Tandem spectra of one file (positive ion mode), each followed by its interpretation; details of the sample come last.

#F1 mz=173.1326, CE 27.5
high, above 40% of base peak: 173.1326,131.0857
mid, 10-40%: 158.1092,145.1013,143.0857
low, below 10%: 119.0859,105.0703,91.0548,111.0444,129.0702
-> Ion formula C13H17+; adduct and structure open. Estimated probability 1.00.
Fragment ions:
  m/z 173.1326 precursor
  m/z 158.1092 C12H14+•
  m/z 145.1013 C11H13+ (loss of C2H4)
  m/z 143.0857 C11H11+ (loss of C2H6)
  m/z 131.0857 C10H11+ (loss of C3H6)
  m/z 129.0702 C10H9+ (loss of C3H8)
  m/z 119.0859 C9H11+ (loss of C4H6)
  m/z 105.0703 C8H9+ (loss of C5H8)
  m/z 91.0548 C7H7+ (loss of C6H10)

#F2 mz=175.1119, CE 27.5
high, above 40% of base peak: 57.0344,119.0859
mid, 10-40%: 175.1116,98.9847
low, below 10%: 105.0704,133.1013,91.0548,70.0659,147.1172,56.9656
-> Ion formula C12H15O+; adduct and structure open. Estimated probability 1.00.
Fragment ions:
  m/z 175.1116 precursor
  m/z 147.1172 C11H15+ (loss of CO)
  m/z 133.1013 C10H13+ (loss of C2H2O)
  m/z 119.0859 C9H11+ (loss of C3H4O)
  m/z 105.0704 C8H9+ (loss of C4H6O)
  m/z 91.0548 C7H7+ (loss of C5H8O)
  m/z 57.0344 C3H5O+

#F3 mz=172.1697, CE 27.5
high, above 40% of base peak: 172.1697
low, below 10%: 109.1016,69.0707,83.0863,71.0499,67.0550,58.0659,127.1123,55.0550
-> C10H22NO+; most likely C10H21NO as [M+H]+. No structure assigned. Estimated probability 0.93.
Structure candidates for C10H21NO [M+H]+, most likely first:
  8-(ethylamino)octan-2-one, CCNCCCCCCC(C)=O 30%
  8-(dimethylamino)octan-2-one, CC(=O)CCCCCCN(C)C 12%
  not listed 58%
Fragment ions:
  m/z 172.1697 precursor
  m/z 127.1123 C8H15O+ (loss of C2H7N)
  m/z 109.1016 C8H13+ (loss of C2H9NO)
  m/z 83.0863 C6H11+ (loss of C4H11NO)
  m/z 71.0499 C4H7O+
  m/z 69.0707 C5H9+
  m/z 67.0550 C5H7+
  m/z 58.0659 C3H8N+
  m/z 55.0550 C4H7+

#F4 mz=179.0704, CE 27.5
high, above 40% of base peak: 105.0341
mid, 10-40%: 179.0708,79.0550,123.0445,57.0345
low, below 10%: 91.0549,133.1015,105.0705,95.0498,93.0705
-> Ion formula C10H11O3+; adduct and structure open. Estimated probability 1.00.
Fragment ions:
  m/z 179.0708 precursor
  m/z 123.0445 C7H7O2+ (loss of C3H4O)
  m/z 105.0705 C8H9+ (loss of C2H2O3)
  m/z 105.0341 C7H5O+ (loss of C3H6O2)
  m/z 95.0498 C6H7O+ (loss of C4H4O2)
  m/z 93.0705 C7H9+ (loss of C3H2O3)
  m/z 91.0549 C7H7+ (loss of C3H4O3)
  m/z 79.0550 C6H7+
  m/z 57.0345 C3H5O+

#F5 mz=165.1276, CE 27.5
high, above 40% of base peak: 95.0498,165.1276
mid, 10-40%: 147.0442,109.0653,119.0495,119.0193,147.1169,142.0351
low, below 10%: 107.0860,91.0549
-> Ion formula C11H17O+; adduct and structure open. Estimated probability 1.00.
Fragment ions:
  m/z 165.1276 precursor
  m/z 147.1169 C11H15+ (loss of H2O)
  m/z 109.0653 C7H9O+ (loss of C4H8)
  m/z 107.0860 C8H11+ (loss of C3H6O)
  m/z 95.0498 C6H7O+ (loss of C5H10)
  m/z 91.0549 C7H7+ (loss of C4H10O)

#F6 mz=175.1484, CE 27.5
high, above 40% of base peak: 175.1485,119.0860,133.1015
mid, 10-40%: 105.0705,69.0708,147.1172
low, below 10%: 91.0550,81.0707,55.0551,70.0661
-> Ion formula C13H19+; adduct and structure open. Estimated probability 1.00.
Structure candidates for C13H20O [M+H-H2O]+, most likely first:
  2,5,5-trimethyl-1,3,6,7-tetrahydronaphthalen-2-ol, CC1(O)CC=C2C(=CCCC2(C)C)C1 12%
  CC1=CC2=CC(O)CC(C)(C)C2CC1 (in silico) 3%
  not listed 85%
Fragment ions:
  m/z 175.1485 precursor
  m/z 147.1172 C11H15+ (loss of C2H4)
  m/z 133.1015 C10H13+ (loss of C3H6)
  m/z 119.0860 C9H11+ (loss of C4H8)
  m/z 105.0705 C8H9+ (loss of C5H10)
  m/z 91.0550 C7H7+ (loss of C6H12)
  m/z 81.0707 C6H9+ (loss of C7H10)
  m/z 69.0708 C5H9+
  m/z 55.0551 C4H7+

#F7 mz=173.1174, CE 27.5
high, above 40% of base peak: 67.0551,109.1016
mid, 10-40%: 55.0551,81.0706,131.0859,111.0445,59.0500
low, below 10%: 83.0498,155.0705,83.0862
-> C9H17O3+; most likely C9H16O3 as [M+H]+. No structure assigned. Estimated probability 0.94.
Structure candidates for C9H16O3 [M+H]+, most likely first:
  FA 9:1+1O, O=CCCCCCCCC(=O)O 14%
  not listed 86%
Fragment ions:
  m/z 111.0445 C6H7O2+ (loss of C3H10O)
  m/z 109.1016 C8H13+ (loss of CH2O2 + H2O)
  m/z 83.0862 C6H11+ (loss of C3H6O3)
  m/z 83.0498 C5H7O+ (loss of C4H10O2)
  m/z 81.0706 C6H9+ (loss of C3H8O3)
  m/z 67.0551 C5H7+
  m/z 59.0500 C3H7O+
  m/z 55.0551 C4H7+

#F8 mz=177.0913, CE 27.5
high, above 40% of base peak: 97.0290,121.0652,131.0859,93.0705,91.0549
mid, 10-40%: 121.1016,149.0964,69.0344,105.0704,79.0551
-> Ion formula C11H13O2+; adduct and structure open. Estimated probability 1.00.
Fragment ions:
  m/z 149.0964 C10H13O+ (loss of CO)
  m/z 131.0859 C10H11+ (loss of CH2O2)
  m/z 121.1016 C9H13+ (loss of C2O2)
  m/z 121.0652 C8H9O+ (loss of C3H4O)
  m/z 105.0704 C8H9+ (loss of C3H4O2)
  m/z 97.0290 C5H5O2+ (loss of C6H8)
  m/z 93.0705 C7H9+ (loss of C4H4O2)
  m/z 91.0549 C7H7+ (loss of C4H6O2)
  m/z 79.0551 C6H7+ (loss of C5H6O2)
  m/z 69.0344 C4H5O+

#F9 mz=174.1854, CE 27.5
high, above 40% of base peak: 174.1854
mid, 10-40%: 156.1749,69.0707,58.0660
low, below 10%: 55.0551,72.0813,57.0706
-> C10H24NO+; most likely C10H23NO as [M+H]+. No structure assigned. Estimated probability 0.97.
Fragment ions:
  m/z 174.1854 precursor
  m/z 156.1749 C10H22N+ (loss of H2O)
  m/z 69.0707 C5H9+
  m/z 58.0660 C3H8N+
  m/z 55.0551 C4H7+

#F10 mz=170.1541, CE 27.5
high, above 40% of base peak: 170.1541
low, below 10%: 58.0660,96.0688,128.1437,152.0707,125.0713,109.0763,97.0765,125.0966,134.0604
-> Ion formula C10H20NO+; adduct and structure open. Estimated probability 0.96.
Fragment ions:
  m/z 170.1541 precursor
  m/z 128.1437 C8H18N+ (loss of C2H2O)
  m/z 125.0966 C8H13O+ (loss of C2H7N)
  m/z 58.0660 C3H8N+

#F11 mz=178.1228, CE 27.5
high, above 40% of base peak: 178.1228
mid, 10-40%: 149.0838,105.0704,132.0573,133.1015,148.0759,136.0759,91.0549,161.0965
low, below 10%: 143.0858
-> C11H16NO+; most likely C11H15NO as [M+H]+. No structure assigned. Estimated probability 0.87.
Fragment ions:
  m/z 178.1228 precursor
  m/z 161.0965 C11H13O+ (loss of NH3)
  m/z 149.0838 C9H11NO+•
  m/z 148.0759 C9H10NO+ (loss of C2H6)
  m/z 143.0858 C11H11+ (loss of H2O + NH3)
  m/z 136.0759 C8H10NO+ (loss of C3H6)
  m/z 133.1015 C10H13+ (loss of CH3NO)
  m/z 132.0573 C9H8O+•
  m/z 105.0704 C8H9+ (loss of C3H7NO)
  m/z 91.0549 C7H7+ (loss of C4H9NO)

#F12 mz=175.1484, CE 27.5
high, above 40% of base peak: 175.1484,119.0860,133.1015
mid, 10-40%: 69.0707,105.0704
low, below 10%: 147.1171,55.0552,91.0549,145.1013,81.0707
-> Ion formula C13H19+; adduct and structure open. Estimated probability 1.00.
Structure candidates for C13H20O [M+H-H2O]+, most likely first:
  2,5,5-trimethyl-1,3,6,7-tetrahydronaphthalen-2-ol, CC1(O)CC=C2C(=CCCC2(C)C)C1 12%
  CC1=CC2=CC(O)CC(C)(C)C2CC1 (in silico) 3%
  not listed 85%
Fragment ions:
  m/z 175.1484 precursor
  m/z 147.1171 C11H15+ (loss of C2H4)
  m/z 145.1013 C11H13+ (loss of C2H6)
  m/z 133.1015 C10H13+ (loss of C3H6)
  m/z 119.0860 C9H11+ (loss of C4H8)
  m/z 105.0704 C8H9+ (loss of C5H10)
  m/z 91.0549 C7H7+ (loss of C6H12)
  m/z 81.0707 C6H9+ (loss of C7H10)
  m/z 69.0707 C5H9+
  m/z 55.0552 C4H7+

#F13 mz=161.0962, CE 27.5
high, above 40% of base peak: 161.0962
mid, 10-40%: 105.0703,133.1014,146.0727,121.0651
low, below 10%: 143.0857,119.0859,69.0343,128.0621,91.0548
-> Ion formula C11H13O+; adduct and structure open. Estimated probability 1.00.
Structure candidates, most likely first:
  2,8-dimethyl-3,4-dihydro-2H-chromen-4-ol, Cc1cccc2c1OC(C)CC2O as [M+H-H2O]+ 4%
  2,6-dimethyl-2H-chromene, Cc1ccc2c(c1)C=CC(C)O2 as [M+H]+ 3%
  2,7-dimethyl-2H-chromene, Cc1ccc2c(c1)OC(C)C=C2 as [M+H]+ 3%
  Cc1ccc2c(c1)C(O)C(C)CO2 as [M+H-H2O]+ (in silico) 3%
  not listed 87%
Fragment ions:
  m/z 161.0962 precursor
  m/z 146.0727 C10H10O+•
  m/z 143.0857 C11H11+ (loss of H2O)
  m/z 133.1014 C10H13+ (loss of CO)
  m/z 128.0621 C10H8+•
  m/z 121.0651 C8H9O+ (loss of C3H4)
  m/z 119.0859 C9H11+ (loss of C2H2O)
  m/z 105.0703 C8H9+ (loss of C3H4O)
  m/z 91.0548 C7H7+ (loss of C4H6O)
  m/z 69.0343 C4H5O+ (loss of C7H8)

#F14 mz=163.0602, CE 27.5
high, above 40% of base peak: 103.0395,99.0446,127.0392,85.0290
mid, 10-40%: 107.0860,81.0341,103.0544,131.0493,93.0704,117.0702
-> Ion formula C6H11O5+; adduct and structure open. Estimated probability 1.00.
Fragment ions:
  m/z 127.0392 C6H7O3+ (loss of 2 H2O)
  m/z 103.0395 C4H7O3+ (loss of C2H4O2)
  m/z 99.0446 C5H7O2+ (loss of CH2O2 + H2O)
  m/z 85.0290 C4H5O2+ (loss of C2H6O3)
  m/z 81.0341 C5H5O+ (loss of CH6O4)

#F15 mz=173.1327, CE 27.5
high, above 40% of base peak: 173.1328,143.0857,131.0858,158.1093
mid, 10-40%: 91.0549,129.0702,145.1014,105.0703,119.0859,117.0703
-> Ion formula C13H17+; adduct and structure open. Estimated probability 1.00.
Fragment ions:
  m/z 173.1328 precursor
  m/z 158.1093 C12H14+•
  m/z 145.1014 C11H13+ (loss of C2H4)
  m/z 143.0857 C11H11+ (loss of C2H6)
  m/z 131.0858 C10H11+ (loss of C3H6)
  m/z 129.0702 C10H9+ (loss of C3H8)
  m/z 119.0859 C9H11+ (loss of C4H6)
  m/z 117.0703 C9H9+ (loss of C4H8)
  m/z 105.0703 C8H9+ (loss of C5H8)
  m/z 91.0549 C7H7+ (loss of C6H10)

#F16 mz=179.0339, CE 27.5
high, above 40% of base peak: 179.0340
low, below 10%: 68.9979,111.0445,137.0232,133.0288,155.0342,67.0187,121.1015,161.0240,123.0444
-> C9H7O4+; most likely C9H6O4 as [M+H]+. No structure assigned. Estimated probability 0.96.
Structure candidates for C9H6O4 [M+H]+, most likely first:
  5,7-Dihydroxychromone, O=c1ccoc2cc(O)cc(O)c12 20%
  6,8-dihydroxychromen-4-one, O=c1ccoc2c(O)cc(O)cc12 3%
  not listed 77%
Fragment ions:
  m/z 179.0340 precursor
  m/z 161.0240 C9H5O3+ (loss of H2O)
  m/z 137.0232 C7H5O3+ (loss of C2H2O)
  m/z 133.0288 C8H5O2+ (loss of CH2O2)
  m/z 123.0444 C7H7O2+ (loss of C2O2)
  m/z 68.9979 C3HO2+
  m/z 67.0187 C4H3O+

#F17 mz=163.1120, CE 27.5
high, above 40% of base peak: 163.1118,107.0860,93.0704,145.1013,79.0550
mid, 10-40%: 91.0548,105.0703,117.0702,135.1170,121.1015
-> Ion formula C11H15O+; adduct and structure open. Estimated probability 1.00.
Fragment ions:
  m/z 163.1118 precursor
  m/z 145.1013 C11H13+ (loss of H2O)
  m/z 135.1170 C10H15+ (loss of CO)
  m/z 121.1015 C9H13+ (loss of C2H2O)
  m/z 117.0702 C9H9+ (loss of C2H6O)
  m/z 107.0860 C8H11+ (loss of C3H4O)
  m/z 105.0703 C8H9+ (loss of C3H6O)
  m/z 93.0704 C7H9+ (loss of C4H6O)
  m/z 91.0548 C7H7+ (loss of C4H8O)
  m/z 79.0550 C6H7+ (loss of C5H8O)

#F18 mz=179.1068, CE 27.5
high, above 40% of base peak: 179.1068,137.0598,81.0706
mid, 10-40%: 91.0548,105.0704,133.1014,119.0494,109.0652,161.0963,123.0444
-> C11H15O2+; most likely C11H14O2 as [M+H]+. No structure assigned. Estimated probability 0.83.
Fragment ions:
  m/z 179.1068 precursor
  m/z 161.0963 C11H13O+ (loss of H2O)
  m/z 137.0598 C8H9O2+ (loss of C3H6)
  m/z 133.1014 C10H13+ (loss of CH2O2)
  m/z 123.0444 C7H7O2+ (loss of C4H8)
  m/z 119.0494 C8H7O+ (loss of C3H8O)
  m/z 109.0652 C7H9O+ (loss of C4H6O)
  m/z 105.0704 C8H9+ (loss of C3H6O2)
  m/z 91.0548 C7H7+ (loss of C4H8O2)
  m/z 81.0706 C6H9+ (loss of C5H6O2)

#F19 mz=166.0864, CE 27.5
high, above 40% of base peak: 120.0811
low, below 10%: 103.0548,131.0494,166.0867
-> Level 2: Phenylalanine | C9H11NO2 | [M+H]+ | NC(Cc1ccccc1)C(=O)O. Class: Organic acids and derivatives / Carboxylic acids and derivatives.
Fragment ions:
  m/z 166.0867 precursor
  m/z 131.0494 C9H7O+ (loss of H2O + NH3)
  m/z 120.0811 C8H10N+ (loss of CH2O2)
  m/z 103.0548 C8H7+ (loss of CH5NO2)

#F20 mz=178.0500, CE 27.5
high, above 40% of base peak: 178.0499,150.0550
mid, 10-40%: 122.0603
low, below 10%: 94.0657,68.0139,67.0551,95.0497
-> Ion formula C9H8NO3+; adduct and structure open. Estimated probability 1.00.
Fragment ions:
  m/z 178.0499 precursor
  m/z 150.0550 C8H8NO2+ (loss of CO)
  m/z 122.0603 C7H8NO+ (loss of C2O2)
  m/z 94.0657 C6H8N+ (loss of C3O3)

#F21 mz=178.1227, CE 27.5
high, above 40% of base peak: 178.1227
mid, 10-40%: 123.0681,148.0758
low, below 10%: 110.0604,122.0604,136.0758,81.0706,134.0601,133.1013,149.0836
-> C11H16NO+; most likely C11H15NO as [M+H]+. No structure assigned. Estimated probability 0.88.
Fragment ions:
  m/z 178.1227 precursor
  m/z 149.0836 C9H11NO+•
  m/z 148.0758 C9H10NO+ (loss of C2H6)
  m/z 136.0758 C8H10NO+ (loss of C3H6)
  m/z 134.0601 C8H8NO+ (loss of C3H8)
  m/z 133.1013 C10H13+ (loss of CH3NO)
  m/z 123.0681 C7H9NO+•
  m/z 122.0604 C7H8NO+ (loss of C4H8)
  m/z 110.0604 C6H8NO+ (loss of C5H8)
  m/z 81.0706 C6H9+ (loss of C5H7NO)

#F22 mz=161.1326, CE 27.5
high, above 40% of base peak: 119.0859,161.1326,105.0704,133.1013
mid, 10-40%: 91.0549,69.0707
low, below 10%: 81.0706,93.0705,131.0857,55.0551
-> Ion formula C12H17+; adduct and structure open. Estimated probability 0.99.
Fragment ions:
  m/z 161.1326 precursor
  m/z 133.1013 C10H13+ (loss of C2H4)
  m/z 131.0857 C10H11+ (loss of C2H6)
  m/z 119.0859 C9H11+ (loss of C3H6)
  m/z 105.0704 C8H9+ (loss of C4H8)
  m/z 93.0705 C7H9+ (loss of C5H8)
  m/z 91.0549 C7H7+ (loss of C5H10)
  m/z 81.0706 C6H9+ (loss of C6H8)
  m/z 69.0707 C5H9+ (loss of C7H8)
  m/z 55.0551 C4H7+

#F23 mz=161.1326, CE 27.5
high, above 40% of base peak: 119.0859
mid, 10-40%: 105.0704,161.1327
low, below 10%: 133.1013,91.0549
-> Ion formula C12H17+; adduct and structure open. Estimated probability 1.00.
Fragment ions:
  m/z 161.1327 precursor
  m/z 133.1013 C10H13+ (loss of C2H4)
  m/z 119.0859 C9H11+ (loss of C3H6)
  m/z 105.0704 C8H9+ (loss of C4H8)
  m/z 91.0549 C7H7+ (loss of C5H10)

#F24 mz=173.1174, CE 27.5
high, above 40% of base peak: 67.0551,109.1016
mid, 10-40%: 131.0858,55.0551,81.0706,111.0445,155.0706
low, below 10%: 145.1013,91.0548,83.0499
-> C9H17O3+; most likely C9H16O3 as [M+H]+. No structure assigned. Estimated probability 0.93.
Structure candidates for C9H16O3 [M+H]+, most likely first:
  FA 9:1+1O, O=CCCCCCCCC(=O)O 14%
  not listed 86%
Fragment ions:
  m/z 111.0445 C6H7O2+ (loss of C3H10O)
  m/z 109.1016 C8H13+ (loss of CH2O2 + H2O)
  m/z 91.0548 C7H7+ (loss of C2H10O3)
  m/z 83.0499 C5H7O+ (loss of C4H10O2)
  m/z 81.0706 C6H9+ (loss of C3H8O3)
  m/z 67.0551 C5H7+
  m/z 55.0551 C4H7+

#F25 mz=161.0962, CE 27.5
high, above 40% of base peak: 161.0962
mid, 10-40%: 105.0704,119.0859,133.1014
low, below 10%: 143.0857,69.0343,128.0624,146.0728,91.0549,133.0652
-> Ion formula C11H13O+; adduct and structure open. Estimated probability 1.00.
Fragment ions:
  m/z 161.0962 precursor
  m/z 146.0728 C10H10O+•
  m/z 143.0857 C11H11+ (loss of H2O)
  m/z 133.1014 C10H13+ (loss of CO)
  m/z 133.0652 C9H9O+ (loss of C2H4)
  m/z 128.0624 C10H8+•
  m/z 119.0859 C9H11+ (loss of C2H2O)
  m/z 105.0704 C8H9+ (loss of C3H4O)
  m/z 91.0549 C7H7+ (loss of C4H6O)
  m/z 69.0343 C4H5O+ (loss of C7H8)

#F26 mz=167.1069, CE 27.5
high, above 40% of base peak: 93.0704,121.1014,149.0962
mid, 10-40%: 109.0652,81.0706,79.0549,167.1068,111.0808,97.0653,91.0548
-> C10H15O2+; most likely C10H14O2 as [M+H]+. No structure assigned. Estimated probability 0.94.
Structure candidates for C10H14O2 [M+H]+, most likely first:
  Nepetalactone, CC1=COC(=O)C2C(C)CCC12 8%
  3-propan-2-ylidene-5-prop-1-en-2-yloxolan-2-one, C=C(C)C1CC(=C(C)C)C(=O)O1 8%
  Mintlactone, CC1=C2CCC(C)CC2OC1=O 4%
  2,4-dimethyl-3-(2-methylprop-1-enyl)-2H-furan-5-one, CC(C)=CC1=C(C)C(=O)OC1C 4%
  not listed 76%
Fragment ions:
  m/z 167.1068 precursor
  m/z 149.0962 C10H13O+ (loss of H2O)
  m/z 121.1014 C9H13+ (loss of CH2O2)
  m/z 111.0808 C7H11O+ (loss of C3H4O)
  m/z 109.0652 C7H9O+ (loss of C3H6O)
  m/z 97.0653 C6H9O+ (loss of C4H6O)
  m/z 93.0704 C7H9+ (loss of C3H6O2)
  m/z 91.0548 C7H7+ (loss of C3H8O2)
  m/z 81.0706 C6H9+ (loss of C4H6O2)
  m/z 79.0549 C6H7+ (loss of C4H8O2)

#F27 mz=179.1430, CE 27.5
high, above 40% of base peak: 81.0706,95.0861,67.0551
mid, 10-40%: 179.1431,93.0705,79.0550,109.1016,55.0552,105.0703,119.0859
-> Ion formula C12H19O+; adduct and structure open. Estimated probability 1.00.
Fragment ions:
  m/z 179.1431 precursor
  m/z 119.0859 C9H11+ (loss of C3H8O)
  m/z 109.1016 C8H13+ (loss of C4H6O)
  m/z 105.0703 C8H9+ (loss of C4H10O)
  m/z 95.0861 C7H11+ (loss of C5H8O)
  m/z 93.0705 C7H9+ (loss of C5H10O)
  m/z 81.0706 C6H9+ (loss of C6H10O)
  m/z 79.0550 C6H7+
  m/z 67.0551 C5H7+
  m/z 55.0552 C4H7+

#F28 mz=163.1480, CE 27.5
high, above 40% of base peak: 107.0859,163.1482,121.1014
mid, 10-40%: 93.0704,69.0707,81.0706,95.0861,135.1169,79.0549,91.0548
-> Ion formula C12H19+; adduct and structure open. Estimated probability 1.00.
Fragment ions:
  m/z 163.1482 precursor
  m/z 135.1169 C10H15+ (loss of C2H4)
  m/z 121.1014 C9H13+ (loss of C3H6)
  m/z 107.0859 C8H11+ (loss of C4H8)
  m/z 95.0861 C7H11+ (loss of C5H8)
  m/z 93.0704 C7H9+ (loss of C5H10)
  m/z 91.0548 C7H7+ (loss of C5H12)
  m/z 81.0706 C6H9+ (loss of C6H10)
  m/z 79.0549 C6H7+ (loss of C6H12)
  m/z 69.0707 C5H9+ (loss of C7H10)

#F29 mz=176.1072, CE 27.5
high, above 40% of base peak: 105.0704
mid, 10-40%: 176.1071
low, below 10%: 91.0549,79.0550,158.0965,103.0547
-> Ion formula C11H14NO+; adduct and structure open. Estimated probability 1.00.
Fragment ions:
  m/z 176.1071 precursor
  m/z 158.0965 C11H12N+ (loss of H2O)
  m/z 105.0704 C8H9+ (loss of C3H5NO)
  m/z 91.0549 C7H7+ (loss of C4H7NO)
  m/z 79.0550 C6H7+ (loss of C5H7NO)

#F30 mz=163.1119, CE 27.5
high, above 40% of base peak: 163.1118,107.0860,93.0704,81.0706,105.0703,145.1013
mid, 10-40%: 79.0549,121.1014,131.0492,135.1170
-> Ion formula C11H15O+; adduct and structure open. Estimated probability 1.00.
Fragment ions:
  m/z 163.1118 precursor
  m/z 145.1013 C11H13+ (loss of H2O)
  m/z 135.1170 C10H15+ (loss of CO)
  m/z 121.1014 C9H13+ (loss of C2H2O)
  m/z 107.0860 C8H11+ (loss of C3H4O)
  m/z 105.0703 C8H9+ (loss of C3H6O)
  m/z 93.0704 C7H9+ (loss of C4H6O)
  m/z 81.0706 C6H9+ (loss of C5H6O)
  m/z 79.0549 C6H7+ (loss of C5H8O)

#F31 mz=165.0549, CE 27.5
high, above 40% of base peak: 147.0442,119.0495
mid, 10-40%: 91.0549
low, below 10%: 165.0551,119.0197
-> C9H8O3, seen as [M+H]+. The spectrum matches p-coumaric acid, O=C(O)C=Cc1ccc(O)cc1 (MSI level 2). The spectrum does not separate it from 3-hydroxycinnamic acid (O=C(O)C=Cc1cccc(O)c1). Class: Cinnamic acids and derivatives.
Fragment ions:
  m/z 165.0551 precursor
  m/z 147.0442 C9H7O2+ (loss of H2O)
  m/z 119.0495 C8H7O+ (loss of CH2O2)
  m/z 91.0549 C7H7+ (loss of C2H2O3)

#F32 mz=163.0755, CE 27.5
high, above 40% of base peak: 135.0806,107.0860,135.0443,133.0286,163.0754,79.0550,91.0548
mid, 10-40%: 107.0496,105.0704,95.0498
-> Ion formula C10H11O2+; adduct and structure open. Estimated probability 1.00.
Fragment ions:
  m/z 163.0754 precursor
  m/z 135.0806 C9H11O+ (loss of CO)
  m/z 135.0443 C8H7O2+ (loss of C2H4)
  m/z 133.0286 C8H5O2+ (loss of C2H6)
  m/z 107.0860 C8H11+ (loss of C2O2)
  m/z 107.0496 C7H7O+ (loss of C3H4O)
  m/z 105.0704 C8H9+ (loss of C2H2O2)
  m/z 95.0498 C6H7O+ (loss of C4H4O)
  m/z 91.0548 C7H7+ (loss of C3H4O2)
  m/z 79.0550 C6H7+ (loss of C4H4O2)

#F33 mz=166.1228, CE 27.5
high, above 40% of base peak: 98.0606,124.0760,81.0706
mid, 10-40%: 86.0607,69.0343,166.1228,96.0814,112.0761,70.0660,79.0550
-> Ion formula C10H16NO+; adduct and structure open. Estimated probability 1.00.
Fragment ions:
  m/z 166.1228 precursor
  m/z 124.0760 C7H10NO+ (loss of C3H6)
  m/z 112.0761 C6H10NO+ (loss of C4H6)
  m/z 98.0606 C5H8NO+ (loss of C5H8)
  m/z 96.0814 C6H10N+ (loss of C4H6O)
  m/z 86.0607 C4H8NO+ (loss of C6H8)
  m/z 81.0706 C6H9+ (loss of C4H7NO)
  m/z 79.0550 C6H7+ (loss of C4H9NO)
  m/z 70.0660 C4H8N+ (loss of C6H8O)
  m/z 69.0343 C4H5O+ (loss of C6H11N)

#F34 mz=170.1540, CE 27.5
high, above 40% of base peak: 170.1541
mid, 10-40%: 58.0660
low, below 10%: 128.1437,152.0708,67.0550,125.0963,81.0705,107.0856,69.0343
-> Ion formula C10H20NO+; adduct and structure open. Estimated probability 0.96.
Fragment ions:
  m/z 170.1541 precursor
  m/z 128.1437 C8H18N+ (loss of C2H2O)
  m/z 125.0963 C8H13O+ (loss of C2H7N)
  m/z 107.0856 C8H11+ (loss of C2H9NO)
  m/z 81.0705 C6H9+ (loss of C4H11NO)
  m/z 69.0343 C4H5O+
  m/z 67.0550 C5H7+
  m/z 58.0660 C3H8N+

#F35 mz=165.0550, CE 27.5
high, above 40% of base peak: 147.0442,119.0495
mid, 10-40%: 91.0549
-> Neutral formula C9H8O3 ([M+H]+); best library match p-coumaric acid, SMILES O=C(O)C=Cc1ccc(O)cc1. Ambiguous: 3-hydroxycinnamic acid (O=C(O)C=Cc1cccc(O)c1) fits too. Class: Cinnamic acids and derivatives.
Fragment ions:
  m/z 147.0442 C9H7O2+ (loss of H2O)
  m/z 119.0495 C8H7O+ (loss of CH2O2)
  m/z 91.0549 C7H7+ (loss of C2H2O3)

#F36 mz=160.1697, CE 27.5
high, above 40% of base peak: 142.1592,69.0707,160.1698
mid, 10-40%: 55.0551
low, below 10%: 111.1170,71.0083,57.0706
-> C9H22NO+; most likely C9H21NO as [M+H]+. No structure assigned. Estimated probability 0.99.
Fragment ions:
  m/z 160.1698 precursor
  m/z 142.1592 C9H20N+ (loss of H2O)
  m/z 69.0707 C5H9+ (loss of C4H13NO)
  m/z 55.0551 C4H7+

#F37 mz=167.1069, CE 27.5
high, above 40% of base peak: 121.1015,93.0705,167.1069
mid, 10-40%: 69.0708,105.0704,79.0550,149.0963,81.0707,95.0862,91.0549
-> C10H15O2+; most likely C10H14O2 as [M+H]+. No structure assigned. Estimated probability 0.96.
Structure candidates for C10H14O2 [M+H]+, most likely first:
  Nepetalactone, CC1=COC(=O)C2C(C)CCC12 8%
  3-propan-2-ylidene-5-prop-1-en-2-yloxolan-2-one, C=C(C)C1CC(=C(C)C)C(=O)O1 8%
  Mintlactone, CC1=C2CCC(C)CC2OC1=O 4%
  2,4-dimethyl-3-(2-methylprop-1-enyl)-2H-furan-5-one, CC(C)=CC1=C(C)C(=O)OC1C 4%
  not listed 76%
Fragment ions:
  m/z 167.1069 precursor
  m/z 149.0963 C10H13O+ (loss of H2O)
  m/z 121.1015 C9H13+ (loss of CH2O2)
  m/z 105.0704 C8H9+ (loss of C2H6O2)
  m/z 95.0862 C7H11+ (loss of C3H4O2)
  m/z 93.0705 C7H9+ (loss of C3H6O2)
  m/z 91.0549 C7H7+ (loss of C3H8O2)
  m/z 81.0707 C6H9+ (loss of C4H6O2)
  m/z 79.0550 C6H7+ (loss of C4H8O2)
  m/z 69.0708 C5H9+ (loss of C5H6O2)

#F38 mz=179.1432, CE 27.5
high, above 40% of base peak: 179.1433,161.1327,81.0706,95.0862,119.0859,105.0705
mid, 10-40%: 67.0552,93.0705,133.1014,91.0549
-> Ion formula C12H19O+; adduct and structure open. Estimated probability 1.00.
Structure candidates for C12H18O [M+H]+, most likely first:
  2-(cyclohexen-1-yl)cyclohexan-1-one, O=C1CCCCC1C1=CCCCC1 11%
  not listed 89%
Fragment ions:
  m/z 179.1433 precursor
  m/z 161.1327 C12H17+ (loss of H2O)
  m/z 133.1014 C10H13+ (loss of C2H6O)
  m/z 119.0859 C9H11+ (loss of C3H8O)
  m/z 105.0705 C8H9+ (loss of C4H10O)
  m/z 95.0862 C7H11+ (loss of C5H8O)
  m/z 93.0705 C7H9+ (loss of C5H10O)
  m/z 91.0549 C7H7+ (loss of C5H12O)
  m/z 81.0706 C6H9+ (loss of C6H10O)
  m/z 67.0552 C5H7+

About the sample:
Species named by the depositors: Sedum alfredii
Acquired on: Q Exactive
Study: Reference metabolome of Sedum alfredii, several tissues, redundant spectra removed
